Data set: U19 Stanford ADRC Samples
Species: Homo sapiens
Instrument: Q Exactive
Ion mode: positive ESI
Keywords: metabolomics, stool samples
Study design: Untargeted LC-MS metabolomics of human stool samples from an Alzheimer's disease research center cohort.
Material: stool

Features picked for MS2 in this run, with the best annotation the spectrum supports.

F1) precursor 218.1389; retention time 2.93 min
(201.1125,100) C10H17O4+ loss of NH3
(137.0964,52) C9H13O+ loss of CH7NO3
(119.0858,32) C9H11+ loss of CH9NO4
(183.1019,20) C10H15O3+ loss of H2O + NH3
(95.0856,16) C7H11+
(202.1158,14)
(165.0911,14) C10H13O2+ loss of 2 H2O + NH3
(189.0914,10)
(101.0235,9) C4H5O3+
(183.1382,8)
(109.1013,8) C8H13+
(155.1068,8) C9H15O2+ loss of CH5NO2
(71.0494,6) C4H7O+
(81.0700,5) C6H9+
(174.0679,5)
(120.0892,4)
(201.0918,4)
(93.0699,4) C7H9+
(123.0805,4)
(138.0998,3)
(99.0442,3)
(159.0805,3)
(131.0858,3)
(147.0807,3)
(91.0542,3)
(165.1279,3)
(123.1171,3)
(159.1168,2)
ID: Ion formula C10H20NO4+; adduct and structure open. Estimated probability 1.00.

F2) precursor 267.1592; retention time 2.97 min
(209.1176,100) C12H17O3+ loss of C3H6O
(267.1585,37) precursor
(167.1068,29) C10H15O2+
(249.1486,25) C15H21O3+ loss of H2O
(149.0963,23) C10H13O+
(191.1070,19) C12H15O2+ loss of C3H8O2
(107.0857,15) C8H11+
(121.1014,15) C9H13+
(101.0599,13) C5H9O2+
(210.1208,13)
(123.0807,13) C8H11O+
(99.0442,12) C5H7O2+
(125.0600,11) C7H9O2+
(189.1277,10) C13H17O+ loss of C2H6O3
(231.1382,9) C15H19O2+ loss of 2 H2O
(207.1382,9) C13H19O2+ loss of C2H4O2
(93.0700,8) C7H9+
(95.0856,7) C7H11+
(109.0649,7) C7H9O+
(145.1015,7) C11H13+
(139.1122,6) C9H15O+
(131.0859,6) C10H11+
(105.0700,6) C8H9+
(171.1171,6) C13H15+ loss of C2H8O4
(111.0806,5) C7H11O+
(163.1119,5) C11H15O+
(97.0649,5) C6H9O+
(81.0701,5) C6H9+
ID: Ion formula C15H23O4+; adduct and structure open. Estimated probability 1.00.

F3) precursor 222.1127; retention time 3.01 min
(148.0760,100) C9H10NO+ loss of C3H6O2
(120.0810,66) C8H10N+
(222.1126,38) precursor
(166.0864,26) C9H12NO2+ loss of C3H4O
(119.0494,20) C8H7O+
(58.0656,18) C3H8N+
(178.1229,17) C11H16NO+ loss of CO2
(149.0791,10)
(121.0843,6)
(91.0542,5) C7H7+
(141.9588,5)
(93.0699,5) C7H9+
(165.0549,4) C9H9O3+ loss of C3H7N
(135.0445,4) C8H7O2+ loss of C4H9NO
(123.0805,4) C8H11O+ loss of C4H5NO2
(121.0651,4) C8H9O+
(176.1075,4) C11H14NO+ loss of CH2O2
(149.0601,4)
(113.9639,4)
(99.0441,3)
(167.0898,3)
(163.0390,3)
(206.1179,3)
(136.0761,3)
(163.1119,3)
(108.0809,3)
(95.0856,3)
(57.0340,3)
ID: Ion C12H16NO3+, likely [M+H]+ of C12H15NO3; structure open. Estimated probability 0.82.
